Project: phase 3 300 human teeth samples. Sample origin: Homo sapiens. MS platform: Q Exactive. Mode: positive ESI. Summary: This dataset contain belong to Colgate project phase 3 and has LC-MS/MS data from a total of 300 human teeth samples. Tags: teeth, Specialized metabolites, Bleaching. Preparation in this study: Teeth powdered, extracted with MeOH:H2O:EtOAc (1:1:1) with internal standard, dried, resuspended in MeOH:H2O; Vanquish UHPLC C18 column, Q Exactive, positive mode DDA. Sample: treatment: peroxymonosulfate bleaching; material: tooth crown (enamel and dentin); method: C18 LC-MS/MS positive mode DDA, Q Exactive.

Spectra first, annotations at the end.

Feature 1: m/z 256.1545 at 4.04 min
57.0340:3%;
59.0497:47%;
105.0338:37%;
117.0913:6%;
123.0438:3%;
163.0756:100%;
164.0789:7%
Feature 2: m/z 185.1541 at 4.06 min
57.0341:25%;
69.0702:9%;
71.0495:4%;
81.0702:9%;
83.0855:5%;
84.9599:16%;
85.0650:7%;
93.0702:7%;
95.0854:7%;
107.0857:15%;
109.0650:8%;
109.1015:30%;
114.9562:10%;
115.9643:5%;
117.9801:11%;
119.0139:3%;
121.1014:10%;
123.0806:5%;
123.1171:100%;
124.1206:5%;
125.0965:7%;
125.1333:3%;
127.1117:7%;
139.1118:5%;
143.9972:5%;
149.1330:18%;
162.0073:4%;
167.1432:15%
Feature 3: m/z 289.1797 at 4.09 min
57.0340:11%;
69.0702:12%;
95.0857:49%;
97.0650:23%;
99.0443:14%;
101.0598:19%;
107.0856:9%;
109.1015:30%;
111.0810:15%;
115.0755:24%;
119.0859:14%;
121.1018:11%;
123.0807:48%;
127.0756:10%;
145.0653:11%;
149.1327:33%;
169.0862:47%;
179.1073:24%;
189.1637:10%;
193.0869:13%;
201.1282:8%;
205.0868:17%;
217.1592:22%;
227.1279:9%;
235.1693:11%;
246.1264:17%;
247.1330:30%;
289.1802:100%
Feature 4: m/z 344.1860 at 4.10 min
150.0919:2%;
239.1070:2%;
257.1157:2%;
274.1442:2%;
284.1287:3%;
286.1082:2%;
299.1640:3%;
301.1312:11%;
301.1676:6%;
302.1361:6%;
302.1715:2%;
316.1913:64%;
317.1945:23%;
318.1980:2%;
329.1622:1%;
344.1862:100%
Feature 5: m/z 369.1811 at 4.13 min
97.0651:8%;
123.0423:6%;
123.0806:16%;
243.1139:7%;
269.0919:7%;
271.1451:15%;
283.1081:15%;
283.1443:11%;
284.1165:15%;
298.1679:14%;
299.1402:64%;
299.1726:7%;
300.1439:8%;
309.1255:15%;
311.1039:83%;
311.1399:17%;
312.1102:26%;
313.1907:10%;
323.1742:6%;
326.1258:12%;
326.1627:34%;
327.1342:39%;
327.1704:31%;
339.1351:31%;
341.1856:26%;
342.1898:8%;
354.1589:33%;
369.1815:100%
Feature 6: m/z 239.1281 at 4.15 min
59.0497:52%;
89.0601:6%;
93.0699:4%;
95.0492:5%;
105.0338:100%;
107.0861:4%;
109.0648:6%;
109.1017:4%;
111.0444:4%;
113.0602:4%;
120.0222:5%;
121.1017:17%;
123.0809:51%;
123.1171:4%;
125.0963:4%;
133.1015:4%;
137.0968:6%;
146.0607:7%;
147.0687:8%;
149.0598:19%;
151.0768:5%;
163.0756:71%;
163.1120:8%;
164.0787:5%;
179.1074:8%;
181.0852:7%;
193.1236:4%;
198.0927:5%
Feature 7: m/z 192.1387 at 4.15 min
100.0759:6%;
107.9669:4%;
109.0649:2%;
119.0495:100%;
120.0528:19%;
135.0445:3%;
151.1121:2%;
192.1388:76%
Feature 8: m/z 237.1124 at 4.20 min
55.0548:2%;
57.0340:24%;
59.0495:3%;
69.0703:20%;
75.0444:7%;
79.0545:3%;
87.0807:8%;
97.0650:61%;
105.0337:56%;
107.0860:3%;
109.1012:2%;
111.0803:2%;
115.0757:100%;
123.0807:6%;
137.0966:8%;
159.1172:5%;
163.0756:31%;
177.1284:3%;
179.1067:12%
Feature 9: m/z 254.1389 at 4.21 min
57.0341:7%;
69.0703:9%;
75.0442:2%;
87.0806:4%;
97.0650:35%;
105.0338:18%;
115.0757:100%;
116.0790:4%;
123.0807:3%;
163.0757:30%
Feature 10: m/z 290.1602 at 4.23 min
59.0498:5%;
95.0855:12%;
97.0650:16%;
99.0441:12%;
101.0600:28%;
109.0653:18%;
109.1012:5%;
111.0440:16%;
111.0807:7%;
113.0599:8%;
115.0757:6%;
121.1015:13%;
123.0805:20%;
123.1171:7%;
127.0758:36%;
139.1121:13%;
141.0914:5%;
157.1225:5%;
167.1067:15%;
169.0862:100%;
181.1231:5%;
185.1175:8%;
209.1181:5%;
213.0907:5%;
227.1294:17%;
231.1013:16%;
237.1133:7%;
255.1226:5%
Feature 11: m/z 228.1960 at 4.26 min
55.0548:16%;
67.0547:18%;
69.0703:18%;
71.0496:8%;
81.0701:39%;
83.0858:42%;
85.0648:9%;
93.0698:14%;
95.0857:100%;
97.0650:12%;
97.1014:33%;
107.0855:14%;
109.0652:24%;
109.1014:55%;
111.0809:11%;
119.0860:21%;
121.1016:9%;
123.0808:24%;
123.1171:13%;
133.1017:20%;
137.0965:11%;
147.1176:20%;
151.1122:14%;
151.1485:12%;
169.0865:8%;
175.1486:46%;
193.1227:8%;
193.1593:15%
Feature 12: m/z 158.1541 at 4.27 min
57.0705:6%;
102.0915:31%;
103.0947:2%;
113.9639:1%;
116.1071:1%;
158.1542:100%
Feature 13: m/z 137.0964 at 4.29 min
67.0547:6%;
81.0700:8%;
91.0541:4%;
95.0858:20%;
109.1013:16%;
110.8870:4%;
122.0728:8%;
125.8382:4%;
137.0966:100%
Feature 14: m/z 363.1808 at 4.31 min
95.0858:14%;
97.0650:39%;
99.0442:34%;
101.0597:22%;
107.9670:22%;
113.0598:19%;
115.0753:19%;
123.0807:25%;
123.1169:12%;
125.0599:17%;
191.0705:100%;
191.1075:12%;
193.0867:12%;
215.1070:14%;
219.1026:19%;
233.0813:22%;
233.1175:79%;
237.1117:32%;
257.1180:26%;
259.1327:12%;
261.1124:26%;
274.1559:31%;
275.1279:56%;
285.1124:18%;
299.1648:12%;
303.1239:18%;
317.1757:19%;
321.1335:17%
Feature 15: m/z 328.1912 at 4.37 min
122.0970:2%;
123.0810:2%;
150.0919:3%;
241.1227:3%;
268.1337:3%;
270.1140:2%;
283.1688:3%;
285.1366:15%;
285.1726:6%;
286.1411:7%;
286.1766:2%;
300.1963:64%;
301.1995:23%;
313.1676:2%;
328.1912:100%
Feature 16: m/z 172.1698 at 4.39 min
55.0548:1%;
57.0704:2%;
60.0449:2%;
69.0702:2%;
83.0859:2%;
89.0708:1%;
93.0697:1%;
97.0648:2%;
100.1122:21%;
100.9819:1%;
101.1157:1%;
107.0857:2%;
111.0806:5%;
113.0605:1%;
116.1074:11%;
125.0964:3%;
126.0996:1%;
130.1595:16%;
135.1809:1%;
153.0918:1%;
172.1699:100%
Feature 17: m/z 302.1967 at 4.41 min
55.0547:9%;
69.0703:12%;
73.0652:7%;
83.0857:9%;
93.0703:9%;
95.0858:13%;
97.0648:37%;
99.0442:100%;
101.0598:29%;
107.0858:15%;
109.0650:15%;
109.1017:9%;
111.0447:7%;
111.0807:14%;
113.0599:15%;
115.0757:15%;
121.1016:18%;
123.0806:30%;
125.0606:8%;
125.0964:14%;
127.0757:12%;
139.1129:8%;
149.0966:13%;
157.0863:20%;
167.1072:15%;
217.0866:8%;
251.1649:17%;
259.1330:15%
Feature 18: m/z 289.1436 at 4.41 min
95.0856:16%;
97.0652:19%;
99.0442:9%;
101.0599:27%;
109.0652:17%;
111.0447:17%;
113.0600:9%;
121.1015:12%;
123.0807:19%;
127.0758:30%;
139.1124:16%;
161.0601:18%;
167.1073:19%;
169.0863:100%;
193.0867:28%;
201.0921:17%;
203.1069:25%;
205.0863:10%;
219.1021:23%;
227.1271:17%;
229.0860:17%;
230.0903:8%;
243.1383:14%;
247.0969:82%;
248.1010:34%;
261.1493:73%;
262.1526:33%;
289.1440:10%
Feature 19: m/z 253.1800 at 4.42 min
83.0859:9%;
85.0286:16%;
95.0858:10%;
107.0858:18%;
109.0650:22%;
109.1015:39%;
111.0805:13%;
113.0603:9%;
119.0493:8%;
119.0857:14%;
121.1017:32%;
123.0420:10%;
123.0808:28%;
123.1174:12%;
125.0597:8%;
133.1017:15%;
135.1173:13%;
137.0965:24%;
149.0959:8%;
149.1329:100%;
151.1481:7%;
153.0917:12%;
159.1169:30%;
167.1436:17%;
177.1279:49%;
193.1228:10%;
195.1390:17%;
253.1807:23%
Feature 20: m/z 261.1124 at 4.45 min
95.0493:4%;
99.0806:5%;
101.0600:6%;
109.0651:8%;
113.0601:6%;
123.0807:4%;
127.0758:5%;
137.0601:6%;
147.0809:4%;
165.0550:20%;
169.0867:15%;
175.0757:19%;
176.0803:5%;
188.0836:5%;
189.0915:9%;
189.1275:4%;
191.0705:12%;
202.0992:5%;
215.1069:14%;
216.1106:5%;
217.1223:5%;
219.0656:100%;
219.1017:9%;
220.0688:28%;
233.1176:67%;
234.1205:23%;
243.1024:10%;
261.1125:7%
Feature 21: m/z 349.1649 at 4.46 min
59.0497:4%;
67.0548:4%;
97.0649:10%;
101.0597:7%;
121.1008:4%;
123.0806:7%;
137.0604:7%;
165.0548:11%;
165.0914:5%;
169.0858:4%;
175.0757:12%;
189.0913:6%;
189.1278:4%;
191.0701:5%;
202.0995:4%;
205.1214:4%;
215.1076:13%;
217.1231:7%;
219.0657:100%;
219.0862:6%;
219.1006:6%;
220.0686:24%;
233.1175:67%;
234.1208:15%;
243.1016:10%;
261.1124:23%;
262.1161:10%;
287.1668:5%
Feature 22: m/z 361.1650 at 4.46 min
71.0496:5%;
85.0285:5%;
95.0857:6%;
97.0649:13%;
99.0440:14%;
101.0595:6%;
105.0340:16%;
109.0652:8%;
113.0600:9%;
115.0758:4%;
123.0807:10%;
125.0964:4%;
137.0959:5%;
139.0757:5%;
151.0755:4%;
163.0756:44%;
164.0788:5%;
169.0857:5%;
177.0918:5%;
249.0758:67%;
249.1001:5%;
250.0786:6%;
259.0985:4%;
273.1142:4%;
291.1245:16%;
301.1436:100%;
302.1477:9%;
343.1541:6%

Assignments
1 (256.1545): Ion C13H22NO4+, likely [M+NH4]+ of C13H18O4; structure open.
Fragment ions: 163.0756 C10H11O2+ loss of C3H11NO2; 117.0913 C6H13O2+; 105.0338 C7H5O+; 59.0497 C3H7O+
Ranked candidates for C13H18O4 [M+NH4]+: 1-(2-hydroxypropoxy)propan-2-yl benzoate, CC(O)COCC(C)OC(=O)c1ccccc1 0.13; 1-(1-hydroxypropan-2-yloxy)propan-2-yl benzoate, CC(CO)OCC(C)OC(=O)c1ccccc1 0.10; 2-(2-hydroxypropoxy)propyl benzoate, CC(O)COC(C)COC(=O)c1ccccc1 0.04; 2-(1-hydroxypropan-2-yloxy)propyl benzoate, CC(CO)OC(C)COC(=O)c1ccccc1 0.03; none of these 0.70
2 (185.1541): Ion C11H21O2+, likely [M+H]+ of C11H20O2; structure open.
Fragment ions: 167.1432 C11H19O+ loss of H2O; 149.1330 C11H17+ loss of 2 H2O; 139.1118 C9H15O+ loss of C2H6O; 127.1117 C8H15O+ loss of C3H6O; 125.0965 C8H13O+ loss of C3H8O; 123.1171 C9H15+ loss of C2H6O2; 121.1014 C9H13+ loss of C2H8O2; 109.1015 C8H13+ loss of C3H8O2; 107.0857 C8H11+ loss of C3H10O2; 95.0854 C7H11+ loss of C4H10O2; 93.0702 C7H9+ loss of C4H12O2; 85.0650 C5H9O+; 83.0855 C6H11+; 81.0702 C6H9+; 69.0702 C5H9+; 57.0341 C3H5O+
Ranked candidates for C11H20O2 [M+H]+: undecane-2,9-dione, CCC(=O)CCCCCCC(C)=O 0.10; CCC(=O)C1(C)CC(O)CC1(C)C 0.04; none of these 0.86
3 (289.1797): Ion formula probably C18H25O3+.
Fragment ions: 289.1802 C18H25O3+ (precursor); 247.1330 C15H19O3+ loss of C3H6; 246.1264 C15H18O3+•; 235.1693 C15H23O2+ loss of C3H2O; 217.1592 C15H21O+ loss of C3H4O2; 205.0868 C12H13O3+ loss of C6H12; 201.1282 C14H17O+ loss of C4H8O2; 193.0869 C11H13O3+ loss of C7H12; 189.1637 C14H21+; 179.1073 C11H15O2+; 169.0862 C9H13O3+; 149.1327 C11H17+; 145.0653 C10H9O+; 127.0756 C7H11O2+; 121.1018 C9H13+; 119.0859 C9H11+; 115.0755 C6H11O2+; 111.0810 C7H11O+; 109.1015 C8H13+; 107.0856 C8H11+; 101.0598 C5H9O2+; 99.0443 C5H7O2+; 97.0650 C6H9O+; 95.0857 C7H11+; 69.0702 C5H9+; 57.0340 C3H5O+
4 (344.1860): Composition C20H26NO4+; not identified further.
Fragment ions: 344.1862 C20H26NO4+ (precursor); 316.1913 C19H26NO3+ loss of CO; 301.1312 C17H19NO4+•; 299.1640 C19H23O3+ loss of CH3NO; 284.1287 C17H18NO3+ loss of C3H8O
5 (369.1811): Ion C21H25N2O4+, likely [M+H]+ of C21H24N2O4; structure open.
Fragment ions: 369.1815 C21H25N2O4+ (precursor); 354.1589 C20H22N2O4+•; 341.1856 C20H25N2O3+ loss of CO; 339.1351 C19H19N2O4+ loss of C2H6; 327.1704 C19H23N2O3+ loss of C2H2O; 327.1342 C18H19N2O4+ loss of C3H6; 326.1627 C19H22N2O3+•; 326.1258 C18H18N2O4+•; 313.1907 C19H25N2O2+ loss of C2O2; 311.1399 C18H19N2O3+ loss of C3H6O; 311.1039 C17H15N2O4+ loss of C4H10; 309.1255 C18H17N2O3+ loss of C3H8O; 299.1402 C17H19N2O3+ loss of C4H6O; 298.1679 C18H22N2O2+•; 284.1165 C16H16N2O3+•; 283.1443 C17H19N2O2+ loss of C4H6O2; 283.1081 C16H15N2O3+ loss of C5H10O; 271.1451 C16H19N2O2+ loss of C5H6O2; 269.0919 C15H13N2O3+; 243.1139 C14H15N2O2+; 97.0651 C6H9O+
6 (239.1281): Ion C13H19O4+, likely [M+H]+ of C13H18O4; structure open.
Fragment ions: 193.1236 C12H17O2+ loss of CH2O2; 179.1074 C11H15O2+ loss of C2H4O2; 163.1120 C11H15O+ loss of C2H4O3; 163.0756 C10H11O2+ loss of C3H8O2; 151.0768 C9H11O2+ loss of C4H8O2; 149.0598 C9H9O2+ loss of C4H10O2; 137.0968 C9H13O+; 133.1015 C10H13+; 123.1171 C9H15+; 121.1017 C9H13+; 111.0444 C6H7O2+; 109.0648 C7H9O+; 107.0861 C8H11+; 105.0338 C7H5O+; 95.0492 C6H7O+; 89.0601 C4H9O2+; 59.0497 C3H7O+
Ranked candidates for C13H18O4 [M+H]+: 1-(2-hydroxypropoxy)propan-2-yl benzoate, CC(O)COCC(C)OC(=O)c1ccccc1 0.13; 2-(2-hydroxypropoxy)propyl benzoate, CC(O)COC(C)COC(=O)c1ccccc1 0.04; 1-(1-hydroxypropan-2-yloxy)propan-2-yl benzoate, CC(CO)OCC(C)OC(=O)c1ccccc1 0.03; none of these 0.80
7 (192.1387): Composition C12H18NO+; not identified further. Class: Benzene and substituted derivatives.
Fragment ions: 192.1388 C12H18NO+ (precursor); 119.0495 C8H7O+ loss of C4H11N; 100.0759 C5H10NO+ loss of C7H8
8 (237.1124): Ion C13H17O4+, likely [M+H]+ of C13H16O4; structure open.
Fragment ions: 179.1067 C11H15O2+ loss of C2H2O2; 163.0756 C10H11O2+ loss of C3H6O2; 159.1172 C12H15+ loss of CH2O4; 137.0966 C9H13O+; 115.0757 C6H11O2+; 105.0337 C7H5O+; 97.0650 C6H9O+; 87.0807 C5H11O+; 75.0444 C3H7O2+; 69.0703 C5H9+; 57.0340 C3H5O+
9 (254.1389): Ion C13H20NO4+, likely [M+NH4]+ of C13H16O4; structure open.
Fragment ions: 163.0757 C10H11O2+ loss of C3H9NO2; 115.0757 C6H11O2+; 105.0338 C7H5O+; 97.0650 C6H9O+; 69.0703 C5H9+; 57.0341 C3H5O+
10 (290.1602): Composition C13H24NO6+; not identified further.
Fragment ions: 255.1226 C13H19O5+ loss of H2O + NH3; 237.1133 C13H17O4+ loss of 2 H2O + NH3; 227.1294 C12H19O4+ loss of CH5NO2; 209.1181 C12H17O3+ loss of CH7NO3; 185.1175 C10H17O3+; 181.1231 C11H17O2+; 169.0862 C9H13O3+; 167.1067 C10H15O2+; 157.1225 C9H17O2+; 141.0914 C8H13O2+; 139.1121 C9H15O+; 127.0758 C7H11O2+; 123.1171 C9H15+; 121.1015 C9H13+; 115.0757 C6H11O2+; 113.0599 C6H9O2+; 111.0807 C7H11O+; 111.0440 C6H7O2+; 109.1012 C8H13+; 109.0653 C7H9O+; 101.0600 C5H9O2+; 99.0441 C5H7O2+; 97.0650 C6H9O+; 95.0855 C7H11+; 59.0498 C3H7O+
11 (228.1960): Composition C13H26NO2+; not identified further.
Fragment ions: 193.1593 C13H21O+ loss of H2O + NH3; 175.1486 C13H19+ loss of 2 H2O + NH3; 151.1485 C11H19+ loss of C2H7NO2; 151.1122 C10H15O+ loss of C3H11NO; 147.1176 C11H15+ loss of C2H11NO2; 133.1017 C10H13+ loss of C3H13NO2; 123.1171 C9H15+; 121.1016 C9H13+; 119.0860 C9H11+; 111.0809 C7H11O+; 109.1014 C8H13+; 109.0652 C7H9O+; 107.0855 C8H11+; 97.1014 C7H13+; 97.0650 C6H9O+; 95.0857 C7H11+; 93.0698 C7H9+; 85.0648 C5H9O+; 83.0858 C6H11+; 81.0701 C6H9+; 71.0496 C4H7O+; 69.0703 C5H9+; 67.0547 C5H7+; 55.0548 C4H7+
12 (158.1541): Ion C9H20NO+, likely [M+H]+ of C9H19NO; structure open.
Fragment ions: 158.1542 C9H20NO+ (precursor); 102.0915 C5H12NO+ loss of C4H8; 57.0705 C4H9+
13 (137.0964): Composition C9H13O+; not identified further.
Fragment ions: 137.0966 C9H13O+ (precursor); 122.0728 C8H10O+•; 109.1013 C8H13+ loss of CO; 95.0858 C7H11+ loss of C2H2O; 91.0541 C7H7+ loss of C2H6O; 81.0700 C6H9+ loss of C3H4O; 67.0547 C5H7+ loss of C4H6O
14 (363.1808): Ion C20H27O6+, likely [M+H]+ of C20H26O6; structure open.
Fragment ions: 321.1335 C17H21O6+ loss of C3H6; 317.1757 C19H25O4+ loss of CH2O2; 303.1239 C17H19O5+ loss of C3H8O; 299.1648 C19H23O3+ loss of CH2O2 + H2O; 285.1124 C17H17O4+ loss of C3H10O2; 275.1279 C16H19O4+ loss of C4H8O2; 274.1559 C17H22O3+•; 261.1124 C15H17O4+; 259.1327 C16H19O3+; 257.1180 C16H17O3+; 237.1117 C13H17O4+; 233.1175 C14H17O3+; 233.0813 C13H13O4+; 219.1026 C13H15O3+; 215.1070 C14H15O2+; 193.0867 C11H13O3+; 191.1075 C12H15O2+; 191.0705 C11H11O3+; 125.0599 C7H9O2+; 123.1169 C9H15+; 115.0753 C6H11O2+; 113.0598 C6H9O2+; 101.0597 C5H9O2+; 99.0442 C5H7O2+; 97.0650 C6H9O+; 95.0858 C7H11+
15 (328.1912): Composition C20H26NO3+; not identified further.
Fragment ions: 328.1912 C20H26NO3+ (precursor); 300.1963 C19H26NO2+ loss of CO; 285.1366 C17H19NO3+•; 283.1688 C19H23O2+ loss of CH3NO; 268.1337 C17H18NO2+ loss of C3H8O; 241.1227 C16H17O2+ loss of C4H9NO; 150.0919 C9H12NO+
16 (172.1698): Ion C10H22NO+, likely [M+H]+ of C10H21NO; structure open.
Fragment ions: 172.1699 C10H22NO+ (precursor); 130.1595 C8H20N+ loss of C2H2O; 116.1074 C6H14NO+ loss of C4H8; 100.1122 C6H14N+ loss of C4H8O; 93.0697 C7H9+ loss of C3H13NO; 83.0859 C6H11+ loss of C4H11NO; 69.0702 C5H9+; 60.0449 C2H6NO+; 57.0704 C4H9+; 55.0548 C4H7+
Ranked candidates for C10H21NO [M+H]+: N,N-Dibutylacetamide, CCCCN(CCCC)C(C)=O 0.37; N-octylacetamide, CCCCCCCCNC(C)=O 0.09; none of these 0.54
17 (302.1967): Ion C15H28NO5+, likely [M+NH4]+ of C15H24O5; structure open.
Fragment ions: 167.1072 C10H15O2+; 157.0863 C8H13O3+; 149.0966 C10H13O+; 139.1129 C9H15O+; 127.0757 C7H11O2+; 125.0964 C8H13O+; 125.0606 C7H9O2+; 121.1016 C9H13+; 115.0757 C6H11O2+; 113.0599 C6H9O2+; 111.0807 C7H11O+; 111.0447 C6H7O2+; 109.1017 C8H13+; 109.0650 C7H9O+; 107.0858 C8H11+; 101.0598 C5H9O2+; 99.0442 C5H7O2+; 97.0648 C6H9O+; 95.0858 C7H11+; 93.0703 C7H9+; 83.0857 C6H11+; 73.0652 C4H9O+; 69.0703 C5H9+; 55.0547 C4H7+
18 (289.1436): Composition C17H21O4+; not identified further.
Fragment ions: 289.1440 C17H21O4+ (precursor); 261.1493 C16H21O3+ loss of CO; 247.0969 C14H15O4+ loss of C3H6; 243.1383 C16H19O2+ loss of CH2O2; 229.0860 C14H13O3+ loss of C3H8O; 219.1021 C13H15O3+ loss of C4H6O; 205.0863 C12H13O3+ loss of C5H8O; 203.1069 C13H15O2+ loss of C4H6O2; 201.0921 C13H13O2+ loss of C4H8O2; 193.0867 C11H13O3+ loss of C6H8O; 169.0863 C9H13O3+; 167.1073 C10H15O2+; 161.0601 C10H9O2+; 139.1124 C9H15O+; 127.0758 C7H11O2+; 121.1015 C9H13+; 113.0600 C6H9O2+; 111.0447 C6H7O2+; 109.0652 C7H9O+; 101.0599 C5H9O2+; 99.0442 C5H7O2+; 97.0652 C6H9O+; 95.0856 C7H11+
19 (253.1800): Ion C15H25O3+, likely [M+H]+ of C15H24O3; structure open.
Fragment ions: 253.1807 C15H25O3+ (precursor); 195.1390 C12H19O2+ loss of C3H6O; 193.1228 C12H17O2+ loss of C3H8O; 177.1279 C12H17O+ loss of C3H8O2; 167.1436 C11H19O+ loss of C4H6O2; 159.1169 C12H15+ loss of C3H10O3; 153.0917 C9H13O2+; 151.1481 C11H19+; 149.1329 C11H17+; 149.0959 C10H13O+; 137.0965 C9H13O+; 135.1173 C10H15+; 133.1017 C10H13+; 125.0597 C7H9O2+; 123.1174 C9H15+; 121.1017 C9H13+; 119.0857 C9H11+; 119.0493 C8H7O+; 113.0603 C6H9O2+; 111.0805 C7H11O+; 109.1015 C8H13+; 109.0650 C7H9O+; 107.0858 C8H11+; 95.0858 C7H11+; 85.0286 C4H5O2+; 83.0859 C6H11+
20 (261.1124): Composition C15H17O4+; not identified further. Possibly an in-source product of 21.
Fragment ions: 261.1125 C15H17O4+ (precursor); 243.1024 C15H15O3+ loss of H2O; 233.1176 C14H17O3+ loss of CO; 219.1017 C13H15O3+ loss of C2H2O; 219.0656 C12H11O4+ loss of C3H6; 217.1223 C14H17O2+ loss of CO2; 215.1069 C14H15O2+ loss of CH2O2; 191.0705 C11H11O3+ loss of C4H6O; 189.1275 C13H17O+ loss of C2O3; 189.0915 C12H13O2+ loss of C3H4O2; 175.0757 C11H11O2+ loss of C4H6O2; 169.0867 C9H13O3+ loss of C6H4O; 165.0550 C9H9O3+ loss of C6H8O; 147.0809 C10H11O+; 137.0601 C8H9O2+; 127.0758 C7H11O2+; 113.0601 C6H9O2+; 109.0651 C7H9O+; 101.0600 C5H9O2+; 99.0806 C6H11O+; 95.0493 C6H7O+
21 (349.1649): Composition C19H25O6+; not identified further.
Fragment ions: 261.1124 C15H17O4+ loss of C4H8O2; 243.1016 C15H15O3+; 233.1175 C14H17O3+; 219.0862 C9H15O6+; 219.0657 C12H11O4+; 217.1231 C14H17O2+; 215.1076 C14H15O2+; 191.0701 C11H11O3+; 189.1278 C13H17O+; 189.0913 C12H13O2+; 175.0757 C11H11O2+; 165.0914 C10H13O2+; 165.0548 C9H9O3+; 137.0604 C8H9O2+; 101.0597 C5H9O2+; 97.0649 C6H9O+; 59.0497 C3H7O+
22 (361.1650): Composition C20H25O6+; not identified further.
Fragment ions: 343.1541 C20H23O5+ loss of H2O; 301.1436 C18H21O4+ loss of C2H4O2; 291.1245 C16H19O5+ loss of C4H6O; 249.0758 C13H13O5+; 177.0918 C11H13O2+; 169.0857 C9H13O3+; 163.0756 C10H11O2+; 151.0755 C9H11O2+; 139.0757 C8H11O2+; 137.0959 C9H13O+; 115.0758 C6H11O2+; 113.0600 C6H9O2+; 109.0652 C7H9O+; 105.0340 C7H5O+; 101.0595 C5H9O2+; 99.0440 C5H7O2+; 97.0649 C6H9O+; 95.0857 C7H11+; 85.0285 C4H5O2+; 71.0496 C4H7O+
